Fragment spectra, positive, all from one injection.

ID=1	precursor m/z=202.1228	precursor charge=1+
86.0965[4] C5H12N+
119.0854[3] C9H11+ loss of C4H5NO
157.1008[2] C12H13+ loss of CH3NO
159.1168[11] C12H15+ loss of HNCO
174.0914[19] C11H12NO+ loss of C2H4
202.1225[100] C13H16NO+ (precursor)
Likely formula C13H15NO ([M+H]+, ion C13H16NO+). (p = 0.88). RT = 181 s

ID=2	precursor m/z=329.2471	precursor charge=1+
67.0545[11] C5H7+
81.0701[13] C6H9+
93.0699[11] C7H9+
95.0857[6] C7H11+
107.0856[11] C8H11+
109.1011[5] C8H13+
117.0694[5] C9H9+
119.0853[10] C9H11+
121.1012[14] C9H13+
131.0854[13] C10H11+
133.1011[13] C10H13+
135.1169[12] C10H15+
145.1009[6] C11H13+
147.1170[6] C11H15+
149.1321[10] C11H17+
159.1170[6] C12H15+
161.1324[12] C12H17+
175.1485[8] C13H19+
201.1647[5]
269.2274[4]
311.2357[4] C22H31O+ loss of H2O
329.2470[100] C22H33O2+ (precursor)
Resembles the [M+H-H2O]+ spectrum of FA 20:4;O (m/z 303.2319); the precursor differs by +C2H2. 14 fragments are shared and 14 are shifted. Ion formula C22H33O2+. Reads as C2H2 more (two carbons and a double bond). Treat the relationship as a lead only. RT = 462 s

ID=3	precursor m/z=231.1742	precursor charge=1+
81.0700[11] C6H9+
95.0856[15] C7H11+
97.0649[33] C6H9O+
105.0698[15] C8H9+
107.0857[16] C8H11+
119.0854[26] C9H11+
131.0859[24] C10H11+
133.1008[20] C10H13+ loss of C6H10O
143.0855[28] C11H11+ loss of C5H12O
145.1013[33] C11H13+ loss of C5H10O
147.1170[13] C11H15+ loss of C5H8O
157.1012[42] C12H13+ loss of C4H10O
159.1164[30] C12H15+ loss of C4H8O
161.1328[11] C12H17+ loss of C4H6O
171.1168[40] C13H15+ loss of C3H8O
173.1328[31] C13H17+ loss of C3H6O
185.1323[32] C14H17+ loss of C2H6O
187.1483[32] C14H19+ loss of C2H4O
201.1639[15] C15H21+ loss of CH2O
203.1796[11] C15H23+ loss of CO
213.1640[33] C16H21+ loss of H2O
231.1742[100] C16H23O+ (precursor)
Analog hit: 5-hydroxyculmorin | CC1(C)C(O)CCC2(C)C3C(O)CC2(C)C(O)C31 | [M+H-2H2O]+ | delta +12.0000 | +C. 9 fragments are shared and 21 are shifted. That gives C16H23O+. The formula is firmer than the structure. RT = 381 s

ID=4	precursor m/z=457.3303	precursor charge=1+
69.0337[12] C4H5O+
81.0703[13] C6H9+
95.0853[30] C7H11+
105.0700[10] C8H9+
107.0855[17] C8H11+
109.1014[11] C8H13+
111.0441[15]
119.0854[27] C9H11+
121.1014[25] C9H13+
133.1008[13] C10H13+
135.1169[12] C10H15+
145.1018[11] C11H13+
147.1167[13] C11H15+
159.1174[14] C12H15+
161.1325[30] C12H17+
175.1485[28] C13H19+
177.1637[14]
189.1640[15] C14H21+
201.1638[10] C15H21+
415.2833[13]
439.3203[10] C29H43O3+ loss of H2O
457.3310[100] C29H45O4+ (precursor)
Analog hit: a known compound | CC(=CCCC(C)C1CCC2(C)C3=CCC4C(C)(C)C(=O)CCC4(C)C3CCC12C)C(=O)O | [M+H]+ | delta +1.9793 | +O -CH2. 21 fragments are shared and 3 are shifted. That gives C29H44O4 ([M+H]+). The scaffold is a hypothesis. RT = 312 s

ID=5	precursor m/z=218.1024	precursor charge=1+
70.0653[43] C4H8N+
74.0603[14] C3H8NO+
82.0653[22] C5H8N+
84.0445[34] C4H6NO+
84.0809[81] C5H10N+
86.0602[21] C4H8NO+
87.0440[24] C4H7O2+
100.0755[44] C5H10NO+
101.0597[36] C5H9O2+
109.0764[22]
112.0757[21] C6H10NO+
118.0862[23] C5H12NO2+
128.0707[37] C6H10NO2+ loss of C3H6O3
130.0863[28] C6H12NO2+ loss of C3H4O3
140.0708[24] C7H10NO2+ loss of C2H6O3
154.0861[81] C8H12NO2+ loss of CH2O2 + H2O
158.0813[48] C7H12NO3+ loss of C2H4O2
172.0966[88] C8H14NO3+ loss of CH2O2
182.0815[33] C9H12NO3+ loss of 2 H2O
200.0896[55]
200.1275[47]
218.1029[100] C9H16NO5+ (precursor)
Likely formula C9H15NO5 ([M+H]+, ion C9H16NO5+). Likely class: Carboxylic acids and derivatives. (p = 0.90). RT = 20 s

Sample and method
Source: Rattus
Instrument: Q Exactive
Preparation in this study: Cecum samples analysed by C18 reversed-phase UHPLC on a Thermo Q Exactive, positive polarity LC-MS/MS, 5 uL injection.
Material: cecum
Method: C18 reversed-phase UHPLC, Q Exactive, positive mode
Title: SEED - Rat Cecum
Repository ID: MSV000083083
